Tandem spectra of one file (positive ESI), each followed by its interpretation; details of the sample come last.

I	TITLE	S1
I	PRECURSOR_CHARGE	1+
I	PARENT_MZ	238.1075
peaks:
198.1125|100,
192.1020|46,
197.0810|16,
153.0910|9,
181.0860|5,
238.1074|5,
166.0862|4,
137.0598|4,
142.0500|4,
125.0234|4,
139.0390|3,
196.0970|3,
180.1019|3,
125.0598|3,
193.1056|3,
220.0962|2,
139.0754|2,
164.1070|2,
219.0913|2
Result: Likely formula C12H15NO4 ([M+H]+, ion C12H16NO4+). Estimated probability 0.79. Retention 209 s.
Fragment ions: 238.1074 C12H16NO4+ precursor | 197.0810 C10H13O4+ (loss of C2H3N) | 192.1020 C11H14NO2+ (loss of CH2O2) | 181.0860 C10H13O3+ (loss of C2H3NO) | 153.0910 C9H13O2+ (loss of C3H3NO2)

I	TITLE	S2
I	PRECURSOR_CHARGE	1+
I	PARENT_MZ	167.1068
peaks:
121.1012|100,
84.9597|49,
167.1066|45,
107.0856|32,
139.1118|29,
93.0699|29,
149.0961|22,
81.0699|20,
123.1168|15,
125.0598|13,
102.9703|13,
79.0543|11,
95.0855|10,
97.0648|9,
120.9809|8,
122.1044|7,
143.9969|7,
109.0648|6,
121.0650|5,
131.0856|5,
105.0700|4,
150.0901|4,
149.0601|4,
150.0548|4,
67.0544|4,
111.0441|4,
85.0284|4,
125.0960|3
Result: The ion is C10H15O2+. Estimated probability 1.00. Retention 210 s.
Fragment ions: 167.1066 C10H15O2+ precursor | 149.0961 C10H13O+ (loss of H2O) | 139.1118 C9H15O+ (loss of CO) | 131.0856 C10H11+ (loss of 2 H2O) | 125.0598 C7H9O2+ (loss of C3H6) | 123.1168 C9H15+ (loss of CO2) | 121.1012 C9H13+ (loss of CH2O2) | 121.0650 C8H9O+ (loss of C2H6O) | 109.0648 C7H9O+ (loss of C3H6O) | 107.0856 C8H11+ (loss of C2H4O2) | 105.0700 C8H9+ (loss of C2H6O2) | 97.0648 C6H9O+ (loss of C4H6O) | 95.0855 C7H11+ (loss of C3H4O2) | 93.0699 C7H9+ (loss of C3H6O2) | 81.0699 C6H9+ (loss of C4H6O2) | 79.0543 C6H7+ (loss of C4H8O2)

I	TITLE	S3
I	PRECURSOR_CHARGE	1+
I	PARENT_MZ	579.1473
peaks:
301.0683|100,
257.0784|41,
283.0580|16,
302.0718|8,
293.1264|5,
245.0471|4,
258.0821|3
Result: The ion is C28H28NaO12+. Estimated probability 0.97. Retention 210 s.
Fragment ions: 301.0683 C14H14NaO6+ | 283.0580 C14H12NaO5+ | 257.0784 C13H14NaO4+

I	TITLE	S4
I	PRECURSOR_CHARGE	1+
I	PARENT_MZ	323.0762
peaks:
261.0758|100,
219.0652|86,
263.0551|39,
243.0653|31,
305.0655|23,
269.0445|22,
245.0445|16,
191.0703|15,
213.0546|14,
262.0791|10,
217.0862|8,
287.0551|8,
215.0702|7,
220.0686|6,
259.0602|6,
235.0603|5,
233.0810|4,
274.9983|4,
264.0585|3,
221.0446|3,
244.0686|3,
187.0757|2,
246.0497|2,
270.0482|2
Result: Likely formula C15H14O8 ([M+H]+, ion C15H15O8+). Estimated probability 0.99. Retention 213 s.
Fragment ions: 305.0655 C15H13O7+ (loss of H2O) | 287.0551 C15H11O6+ (loss of 2 H2O) | 269.0445 C15H9O5+ (loss of 3 H2O) | 263.0551 C13H11O6+ (loss of C2H4O2) | 261.0758 C14H13O5+ (loss of CH2O3) | 259.0602 C14H11O5+ (loss of CH2O2 + H2O) | 245.0445 C13H9O5+ (loss of C2H6O3) | 243.0653 C14H11O4+ (loss of CH4O4) | 235.0603 C12H11O5+ (loss of C3H4O3) | 233.0810 C13H13O4+ (loss of C2H2O4) | 219.0652 C12H11O4+ | 217.0862 C13H13O3+ | 215.0702 C13H11O3+ | 213.0546 C13H9O3+ | 191.0703 C11H11O3+
Candidates for C15H14O8 [M+H]+, with the chance of each: COc1cc(O)c(C(=O)O)c(C2=CC(=O)OC2(C)CC(=O)O)c1 (0.32) | COc1cc(O)c2c(c1)C1(CC(=O)O)OC(=O)CC1(C)OC2=O (0.08) | COc1cc(O)c2c(c1)C(=CC(=O)O)C(C)(CC(=O)O)OC2=O (0.06) | none of these (0.54)

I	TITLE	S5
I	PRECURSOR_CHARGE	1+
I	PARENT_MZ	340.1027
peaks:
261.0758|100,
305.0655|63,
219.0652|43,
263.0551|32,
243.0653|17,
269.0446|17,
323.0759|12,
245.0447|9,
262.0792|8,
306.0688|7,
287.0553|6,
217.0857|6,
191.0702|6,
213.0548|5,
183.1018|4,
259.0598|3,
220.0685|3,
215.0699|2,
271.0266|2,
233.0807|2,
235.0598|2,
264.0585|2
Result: Likely formula C15H14O8 ([M+NH4]+, ion C15H18NO8+). Estimated probability 0.99. Retention 213 s.
Fragment ions: 323.0759 C15H15O8+ (loss of NH3) | 305.0655 C15H13O7+ (loss of H2O + NH3) | 287.0553 C15H11O6+ (loss of 2 H2O + NH3) | 269.0446 C15H9O5+ (loss of H9NO3) | 263.0551 C13H11O6+ (loss of C2H7NO2) | 261.0758 C14H13O5+ (loss of CH5NO3) | 245.0447 C13H9O5+ (loss of C2H9NO3) | 243.0653 C14H11O4+ (loss of CH7NO4) | 219.0652 C12H11O4+ | 217.0857 C13H13O3+ | 213.0548 C13H9O3+ | 191.0702 C11H11O3+
Candidates for C15H14O8 [M+NH4]+, with the chance of each: COc1cc(O)c(C(=O)O)c(C2=CC(=O)OC2(C)CC(=O)O)c1 (0.30) | COc1cc(O)c2c(c1)C1(CC(=O)O)OC(=O)CC1(C)OC2=O (0.16) | COc1cc(O)c2c(c1)C(=CC(=O)O)C(C)(CC(=O)O)OC2=O (0.14) | COc1cc(O)c2c(c1)C1(CC(=O)OC1(C)CC(=O)O)OC2=O (0.06) | none of these (0.34)

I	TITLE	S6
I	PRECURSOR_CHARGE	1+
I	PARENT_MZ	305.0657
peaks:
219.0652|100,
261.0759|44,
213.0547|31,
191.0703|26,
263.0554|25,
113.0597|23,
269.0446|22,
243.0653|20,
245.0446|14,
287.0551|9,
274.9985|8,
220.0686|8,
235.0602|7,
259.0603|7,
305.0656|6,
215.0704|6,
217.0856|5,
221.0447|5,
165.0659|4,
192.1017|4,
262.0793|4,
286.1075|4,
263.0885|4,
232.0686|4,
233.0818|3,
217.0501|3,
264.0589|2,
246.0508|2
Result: The ion is C15H13O7+. Estimated probability 1.00. Retention 214 s.
Fragment ions: 305.0656 C15H13O7+ precursor | 287.0551 C15H11O6+ (loss of H2O) | 269.0446 C15H9O5+ (loss of 2 H2O) | 263.0554 C13H11O6+ (loss of C2H2O) | 261.0759 C14H13O5+ (loss of CO2) | 259.0603 C14H11O5+ (loss of CH2O2) | 245.0446 C13H9O5+ (loss of C2H4O2) | 243.0653 C14H11O4+ (loss of CH2O3) | 235.0602 C12H11O5+ (loss of C3H2O2) | 221.0447 C11H9O5+ (loss of C4H4O2) | 219.0652 C12H11O4+ (loss of C3H2O3) | 217.0856 C13H13O3+ (loss of C2O4) | 215.0704 C13H11O3+ (loss of C2H2O4) | 213.0547 C13H9O3+ (loss of C2H4O4) | 191.0703 C11H11O3+

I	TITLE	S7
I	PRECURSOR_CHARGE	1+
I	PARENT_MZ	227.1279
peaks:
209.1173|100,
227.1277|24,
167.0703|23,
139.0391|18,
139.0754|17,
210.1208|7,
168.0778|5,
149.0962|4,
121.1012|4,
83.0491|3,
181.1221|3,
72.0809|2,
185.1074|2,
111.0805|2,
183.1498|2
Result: Likely formula C12H18O4 ([M+H]+, ion C12H19O4+). Likely class: Pyrans. Estimated probability 1.00. Retention 214 s.
Fragment ions: 227.1277 C12H19O4+ precursor | 209.1173 C12H17O3+ (loss of H2O) | 167.0703 C9H11O3+ (loss of C3H8O) | 139.0754 C8H11O2+ (loss of C4H8O2) | 139.0391 C7H7O3+ (loss of C5H12O)
Candidates for C12H18O4 [M+H]+, with the chance of each: Scopupyrone, COc1cc(C(C)CC(C)O)oc(=O)c1C (0.31) | none of these (0.69)

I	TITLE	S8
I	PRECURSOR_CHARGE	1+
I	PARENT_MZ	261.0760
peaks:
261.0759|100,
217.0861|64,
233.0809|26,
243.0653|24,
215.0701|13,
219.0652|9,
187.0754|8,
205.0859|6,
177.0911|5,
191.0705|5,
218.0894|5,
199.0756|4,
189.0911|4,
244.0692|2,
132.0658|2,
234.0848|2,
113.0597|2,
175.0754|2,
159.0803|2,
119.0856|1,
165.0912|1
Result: The ion is C14H13O5+. Estimated probability 1.00. Retention 215 s.
Fragment ions: 261.0759 C14H13O5+ precursor | 243.0653 C14H11O4+ (loss of H2O) | 233.0809 C13H13O4+ (loss of CO) | 219.0652 C12H11O4+ (loss of C2H2O) | 217.0861 C13H13O3+ (loss of CO2) | 215.0701 C13H11O3+ (loss of CH2O2) | 205.0859 C12H13O3+ (loss of C2O2) | 199.0756 C13H11O2+ (loss of CH2O3) | 191.0705 C11H11O3+ (loss of C3H2O2) | 189.0911 C12H13O2+ (loss of C2O3) | 187.0754 C12H11O2+ (loss of C2H2O3) | 177.0911 C11H13O2+ (loss of C3O3)

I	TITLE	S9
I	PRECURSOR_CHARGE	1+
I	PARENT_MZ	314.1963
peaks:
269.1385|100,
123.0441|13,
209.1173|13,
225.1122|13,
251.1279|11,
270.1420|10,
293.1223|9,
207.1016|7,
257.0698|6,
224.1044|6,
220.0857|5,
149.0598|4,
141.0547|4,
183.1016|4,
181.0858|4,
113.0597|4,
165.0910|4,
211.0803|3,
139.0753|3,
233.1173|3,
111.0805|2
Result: The ion is C16H28NO5+. Estimated probability 0.96. Retention 216 s.
Fragment ions: 269.1385 C14H21O5+ (loss of C2H7N) | 251.1279 C14H19O4+ (loss of C2H9NO) | 225.1122 C12H17O4+ (loss of C4H11NO) | 209.1173 C12H17O3+ | 149.0598 C9H9O2+ | 141.0547 C7H9O3+ | 123.0441 C7H7O2+

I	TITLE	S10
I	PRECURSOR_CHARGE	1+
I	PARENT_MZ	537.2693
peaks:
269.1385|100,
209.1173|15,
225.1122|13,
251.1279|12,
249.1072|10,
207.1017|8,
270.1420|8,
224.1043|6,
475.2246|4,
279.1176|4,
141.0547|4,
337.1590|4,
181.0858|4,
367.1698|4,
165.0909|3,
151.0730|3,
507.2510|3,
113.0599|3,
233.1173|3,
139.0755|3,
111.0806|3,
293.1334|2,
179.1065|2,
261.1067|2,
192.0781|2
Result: The ion is C28H41O10+. Likely class: Pyrans. Estimated probability 0.99. Retention 217 s.
Fragment ions: 269.1385 C14H21O5+ | 251.1279 C14H19O4+ | 225.1122 C12H17O4+ | 209.1173 C12H17O3+ | 207.1017 C12H15O3+

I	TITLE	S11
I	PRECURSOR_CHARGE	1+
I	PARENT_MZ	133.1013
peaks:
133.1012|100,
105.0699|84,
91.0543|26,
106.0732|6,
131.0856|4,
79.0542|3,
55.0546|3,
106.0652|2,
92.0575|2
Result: The ion is C10H13+. Estimated probability 1.00. Retention 217 s.
Fragment ions: 133.1012 C10H13+ precursor | 105.0699 C8H9+ (loss of C2H4) | 91.0543 C7H7+ (loss of C3H6)

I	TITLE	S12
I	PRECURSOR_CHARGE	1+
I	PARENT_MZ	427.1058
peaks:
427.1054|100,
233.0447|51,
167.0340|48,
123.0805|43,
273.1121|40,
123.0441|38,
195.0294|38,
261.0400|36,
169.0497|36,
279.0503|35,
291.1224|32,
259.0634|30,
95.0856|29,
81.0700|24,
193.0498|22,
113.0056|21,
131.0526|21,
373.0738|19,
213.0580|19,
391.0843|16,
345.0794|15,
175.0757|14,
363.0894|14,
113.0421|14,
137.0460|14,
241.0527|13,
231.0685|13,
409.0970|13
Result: The ion is C19H23O9S+. Estimated probability 0.99. Retention 217 s.
Fragment ions: 427.1054 C19H23O9S+ precursor | 409.0970 C19H21O8S+ (loss of H2O) | 391.0843 C19H19O7S+ (loss of 2 H2O) | 373.0738 C19H17O6S+ (loss of 3 H2O) | 363.0894 C18H19O6S+ (loss of CH2O2 + H2O) | 345.0794 C18H17O5S+ (loss of CH6O4) | 291.1224 C16H19O5+ | 279.0503 C13H11O7+ | 273.1121 C16H17O4+ | 261.0400 C13H9O6+ | 259.0634 C11H15O5S+ | 241.0527 C11H13O4S+ | 233.0447 C12H9O5+ | 231.0685 C10H15O4S+ | 213.0580 C10H13O3S+ | 195.0294 C9H7O5+ | 193.0498 C10H9O4+ | 175.0757 C11H11O2+ | 169.0497 C8H9O4+ | 167.0340 C8H7O4+ | 131.0526 C6H11OS+ | 123.0805 C8H11O+ | 123.0441 C7H7O2+ | 113.0421 C6H9S+ | 113.0056 C5H5OS+ | 95.0856 C7H11+ | 81.0700 C6H9+

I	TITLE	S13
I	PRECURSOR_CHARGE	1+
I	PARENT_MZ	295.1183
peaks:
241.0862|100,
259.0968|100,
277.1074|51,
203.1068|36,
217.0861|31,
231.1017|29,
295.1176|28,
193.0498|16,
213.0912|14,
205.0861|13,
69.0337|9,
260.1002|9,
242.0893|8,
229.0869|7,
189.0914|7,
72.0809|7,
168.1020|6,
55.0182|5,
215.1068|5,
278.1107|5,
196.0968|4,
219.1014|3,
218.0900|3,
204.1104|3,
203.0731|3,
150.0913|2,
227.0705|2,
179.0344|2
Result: The ion is C15H19O6+. Estimated probability 1.00. Retention 221 s.
Fragment ions: 295.1176 C15H19O6+ precursor | 277.1074 C15H17O5+ (loss of H2O) | 259.0968 C15H15O4+ (loss of 2 H2O) | 241.0862 C15H13O3+ (loss of 3 H2O) | 231.1017 C14H15O3+ (loss of CH2O2 + H2O) | 229.0869 C14H13O3+ (loss of CH6O3) | 217.0861 C13H13O3+ (loss of C2H6O3) | 215.1068 C14H15O2+ (loss of CH4O4) | 213.0912 C14H13O2+ (loss of CH6O4) | 205.0861 C12H13O3+ (loss of C3H6O3) | 203.1068 C13H15O2+ (loss of C2H4O4) | 193.0498 C10H9O4+ | 189.0914 C12H13O2+ | 69.0337 C4H5O+ | 55.0182 C3H3O+

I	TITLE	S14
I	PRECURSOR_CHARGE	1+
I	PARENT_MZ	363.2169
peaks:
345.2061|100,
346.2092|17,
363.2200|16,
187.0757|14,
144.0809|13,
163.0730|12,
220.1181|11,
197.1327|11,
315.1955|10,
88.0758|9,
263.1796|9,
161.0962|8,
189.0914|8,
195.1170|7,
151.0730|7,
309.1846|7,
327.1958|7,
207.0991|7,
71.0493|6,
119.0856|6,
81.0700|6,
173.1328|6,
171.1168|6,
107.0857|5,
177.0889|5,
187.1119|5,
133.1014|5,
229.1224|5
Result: Likely formula C21H30O5 ([M+H]+, ion C21H31O5+). Estimated probability 0.82. Retention 221 s.
Fragment ions: 363.2200 C21H31O5+ precursor | 345.2061 C21H29O4+ (loss of H2O) | 327.1958 C21H27O3+ (loss of 2 H2O) | 315.1955 C20H27O3+ (loss of CH4O2) | 309.1846 C21H25O2+ (loss of 3 H2O) | 263.1796 C20H23+ | 229.1224 C15H17O2+ | 197.1327 C15H17+ | 195.1170 C15H15+ | 189.0914 C12H13O2+ | 187.1119 C13H15O+ | 187.0757 C12H11O2+ | 173.1328 C13H17+ | 171.1168 C13H15+ | 161.0962 C11H13O+ | 133.1014 C10H13+ | 119.0856 C9H11+ | 107.0857 C8H11+ | 81.0700 C6H9+ | 71.0493 C4H7O+
Candidates for C21H30O5 [M+H]+, with the chance of each: 17,21-dihydroxy-5beta-pregnane-3,11,20-trione, CC12CCC(=O)CC1CCC1C2C(=O)CC2(C)C1CCC2(O)C(=O)CO (0.38) | COc1c(O)c2c(c(O)c1C(C)C)C(=O)CC1C(C)(C)CCCC1(O)C2 (0.03) | none of these (0.59)

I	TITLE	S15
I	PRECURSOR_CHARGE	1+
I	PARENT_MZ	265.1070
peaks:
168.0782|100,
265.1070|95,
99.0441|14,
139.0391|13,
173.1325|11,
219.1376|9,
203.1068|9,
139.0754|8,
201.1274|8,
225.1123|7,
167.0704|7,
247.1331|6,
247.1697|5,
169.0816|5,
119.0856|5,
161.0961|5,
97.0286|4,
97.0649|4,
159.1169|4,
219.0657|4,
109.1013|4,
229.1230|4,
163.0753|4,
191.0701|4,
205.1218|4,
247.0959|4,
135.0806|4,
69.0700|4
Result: The ion is C14H17O5+. Estimated probability 0.98. Retention 222 s.
Fragment ions: 265.1070 C14H17O5+ precursor | 219.0657 C12H11O4+ (loss of C2H6O) | 203.1068 C13H15O2+ (loss of CH2O3) | 168.0782 C9H12O3+• | 167.0704 C9H11O3+ (loss of C5H6O2) | 161.0961 C11H13O+ | 159.1169 C12H15+ | 139.0754 C8H11O2+ | 139.0391 C7H7O3+ | 119.0856 C9H11+ | 99.0441 C5H7O2+ | 97.0649 C6H9O+ | 97.0286 C5H5O2+

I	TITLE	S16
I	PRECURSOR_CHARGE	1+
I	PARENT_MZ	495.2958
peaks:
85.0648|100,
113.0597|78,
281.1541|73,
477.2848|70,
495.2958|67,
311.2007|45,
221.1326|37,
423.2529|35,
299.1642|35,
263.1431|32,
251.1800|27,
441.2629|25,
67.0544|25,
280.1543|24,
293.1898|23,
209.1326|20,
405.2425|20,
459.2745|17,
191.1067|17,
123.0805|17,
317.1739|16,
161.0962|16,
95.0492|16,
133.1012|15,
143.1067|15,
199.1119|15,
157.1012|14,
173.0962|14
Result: Likely formula C27H42O8 ([M+H]+, ion C27H43O8+). Estimated probability 0.93. Retention 222 s.
Fragment ions: 495.2958 C27H43O8+ precursor | 477.2848 C27H41O7+ (loss of H2O) | 459.2745 C27H39O6+ (loss of 2 H2O) | 441.2629 C27H37O5+ (loss of 3 H2O) | 423.2529 C27H35O4+ (loss of H8O4) | 405.2425 C27H33O3+ (loss of H10O5) | 317.1739 C19H25O4+ | 263.1431 C19H19O+ | 251.1800 C19H23+ | 221.1326 C17H17+ | 209.1326 C16H17+ | 199.1119 C14H15O+ | 191.1067 C12H15O2+ | 173.0962 C12H13O+ | 161.0962 C11H13O+ | 157.1012 C12H13+ | 143.1067 C8H15O2+ | 133.1012 C10H13+ | 123.0805 C8H11O+ | 113.0597 C6H9O2+ | 95.0492 C6H7O+ | 85.0648 C5H9O+ | 67.0544 C5H7+

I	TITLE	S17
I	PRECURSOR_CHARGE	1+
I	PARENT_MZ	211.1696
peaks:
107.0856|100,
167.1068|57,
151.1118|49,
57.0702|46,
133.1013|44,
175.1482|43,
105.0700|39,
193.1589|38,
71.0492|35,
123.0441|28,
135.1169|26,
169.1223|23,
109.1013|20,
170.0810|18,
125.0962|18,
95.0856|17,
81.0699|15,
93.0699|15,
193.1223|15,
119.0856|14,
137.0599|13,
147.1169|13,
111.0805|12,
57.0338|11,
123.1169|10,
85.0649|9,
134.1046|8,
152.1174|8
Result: The ion is C13H23O2+. Estimated probability 1.00. Retention 224 s.
Fragment ions: 193.1589 C13H21O+ (loss of H2O) | 175.1482 C13H19+ (loss of 2 H2O) | 169.1223 C10H17O2+ (loss of C3H6) | 167.1068 C10H15O2+ (loss of C3H8) | 151.1118 C10H15O+ (loss of C3H8O) | 147.1169 C11H15+ (loss of C2H8O2) | 135.1169 C10H15+ (loss of C3H8O2) | 133.1013 C10H13+ (loss of C3H10O2) | 125.0962 C8H13O+ (loss of C5H10O) | 123.1169 C9H15+ (loss of C4H8O2) | 111.0805 C7H11O+ | 109.1013 C8H13+ | 107.0856 C8H11+ | 105.0700 C8H9+ | 95.0856 C7H11+ | 93.0699 C7H9+ | 85.0649 C5H9O+ | 81.0699 C6H9+ | 71.0492 C4H7O+ | 57.0702 C4H9+ | 57.0338 C3H5O+

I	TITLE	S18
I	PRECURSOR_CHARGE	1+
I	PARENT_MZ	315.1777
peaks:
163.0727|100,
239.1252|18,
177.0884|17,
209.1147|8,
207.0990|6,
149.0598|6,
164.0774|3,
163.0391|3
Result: The ion is C12H23N6O4+. This ion alone may not settle the call. Estimated probability 0.94. Retention 226 s.
Fragment ions: 239.1252 C9H15N6O2+ (loss of C3H8O2) | 209.1147 C8H13N6O+ | 163.0727 C6H7N6+

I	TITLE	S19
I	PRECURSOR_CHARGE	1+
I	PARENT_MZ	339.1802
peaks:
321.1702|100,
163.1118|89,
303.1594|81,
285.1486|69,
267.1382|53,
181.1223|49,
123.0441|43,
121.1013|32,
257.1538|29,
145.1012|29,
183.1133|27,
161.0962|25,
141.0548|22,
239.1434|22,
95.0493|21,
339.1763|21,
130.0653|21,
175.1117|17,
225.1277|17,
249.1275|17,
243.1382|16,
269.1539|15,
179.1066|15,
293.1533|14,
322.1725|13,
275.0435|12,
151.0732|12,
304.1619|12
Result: The ion is C18H27O6+. Estimated probability 0.99. Retention 226 s.
Fragment ions: 321.1702 C18H25O5+ (loss of H2O) | 303.1594 C18H23O4+ (loss of 2 H2O) | 285.1486 C18H21O3+ (loss of 3 H2O) | 267.1382 C18H19O2+ (loss of H8O4) | 257.1538 C17H21O2+ (loss of CH6O4) | 249.1275 C18H17O+ (loss of H10O5) | 243.1382 C16H19O2+ (loss of C2H8O4) | 239.1434 C17H19O+ | 225.1277 C16H17O+ | 181.1223 C11H17O2+ | 179.1066 C11H15O2+ | 175.1117 C12H15O+ | 163.1118 C11H15O+ | 161.0962 C11H13O+ | 145.1012 C11H13+ | 141.0548 C7H9O3+ | 123.0441 C7H7O2+ | 121.1013 C9H13+ | 95.0493 C6H7O+

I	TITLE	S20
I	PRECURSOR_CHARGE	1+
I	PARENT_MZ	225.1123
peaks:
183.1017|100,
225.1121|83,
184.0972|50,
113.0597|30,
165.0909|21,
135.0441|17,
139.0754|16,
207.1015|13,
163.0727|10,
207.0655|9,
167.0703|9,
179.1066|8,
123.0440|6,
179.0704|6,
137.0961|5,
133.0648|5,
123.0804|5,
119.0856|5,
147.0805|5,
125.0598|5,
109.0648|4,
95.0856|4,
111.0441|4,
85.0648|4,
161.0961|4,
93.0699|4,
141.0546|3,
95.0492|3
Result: The ion is C12H17O4+. Estimated probability 0.99. Retention 227 s.
Fragment ions: 225.1121 C12H17O4+ precursor | 207.1015 C12H15O3+ (loss of H2O) | 183.1017 C10H15O3+ (loss of C2H2O) | 179.1066 C11H15O2+ (loss of CH2O2) | 179.0704 C10H11O3+ (loss of C2H6O) | 167.0703 C9H11O3+ (loss of C3H6O) | 165.0909 C10H13O2+ (loss of C2H4O2) | 147.0805 C10H11O+ (loss of C2H6O3) | 139.0754 C8H11O2+ (loss of C4H6O2) | 137.0961 C9H13O+ (loss of C3H4O3) | 135.0441 C8H7O2+ (loss of C4H10O2) | 133.0648 C9H9O+ (loss of C3H8O3) | 125.0598 C7H9O2+ | 123.0804 C8H11O+ | 123.0440 C7H7O2+ | 119.0856 C9H11+ | 113.0597 C6H9O2+ | 109.0648 C7H9O+

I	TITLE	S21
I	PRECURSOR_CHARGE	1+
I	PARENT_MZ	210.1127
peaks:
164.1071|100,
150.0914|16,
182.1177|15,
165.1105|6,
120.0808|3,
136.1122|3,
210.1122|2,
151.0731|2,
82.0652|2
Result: The ion is C11H16NO3+. Estimated probability 1.00. Retention 228 s.
Fragment ions: 210.1122 C11H16NO3+ precursor | 182.1177 C10H16NO2+ (loss of CO) | 164.1071 C10H14NO+ (loss of CH2O2) | 150.0914 C9H12NO+ (loss of C2H4O2)

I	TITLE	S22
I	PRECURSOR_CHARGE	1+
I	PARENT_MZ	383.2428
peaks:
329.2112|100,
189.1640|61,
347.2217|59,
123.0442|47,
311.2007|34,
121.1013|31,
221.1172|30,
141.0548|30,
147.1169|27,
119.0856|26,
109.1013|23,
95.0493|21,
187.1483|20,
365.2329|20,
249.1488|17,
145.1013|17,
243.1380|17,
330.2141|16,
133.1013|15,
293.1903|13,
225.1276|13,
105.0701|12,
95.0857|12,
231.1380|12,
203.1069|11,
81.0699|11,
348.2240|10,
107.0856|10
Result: The ion is C21H35O6+. Likely class: Prenol lipids. Estimated probability 1.00. Retention 228 s.
Fragment ions: 365.2329 C21H33O5+ (loss of H2O) | 347.2217 C21H31O4+ (loss of 2 H2O) | 329.2112 C21H29O3+ (loss of 3 H2O) | 311.2007 C21H27O2+ (loss of H8O4) | 293.1903 C21H25O+ (loss of H10O5) | 249.1488 C15H21O3+ | 221.1172 C13H17O3+ | 203.1069 C13H15O2+ | 189.1640 C14H21+ | 187.1483 C14H19+ | 147.1169 C11H15+ | 145.1013 C11H13+ | 141.0548 C7H9O3+ | 133.1013 C10H13+ | 123.0442 C7H7O2+ | 121.1013 C9H13+ | 119.0856 C9H11+ | 109.1013 C8H13+ | 107.0856 C8H11+ | 105.0701 C8H9+ | 95.0857 C7H11+ | 95.0493 C6H7O+ | 81.0699 C6H9+

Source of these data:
Sample origin: Alternaria
Mass spectrometer: Q Exactive
Preparation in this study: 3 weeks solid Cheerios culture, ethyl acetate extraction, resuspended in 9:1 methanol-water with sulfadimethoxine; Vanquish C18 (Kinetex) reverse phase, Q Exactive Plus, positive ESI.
Extract: ethyl acetate
Method: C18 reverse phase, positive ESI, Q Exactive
Material: fungal culture extract
Time: 3 weeks
Dataset: Chemical and Genetic Fungal Diversity
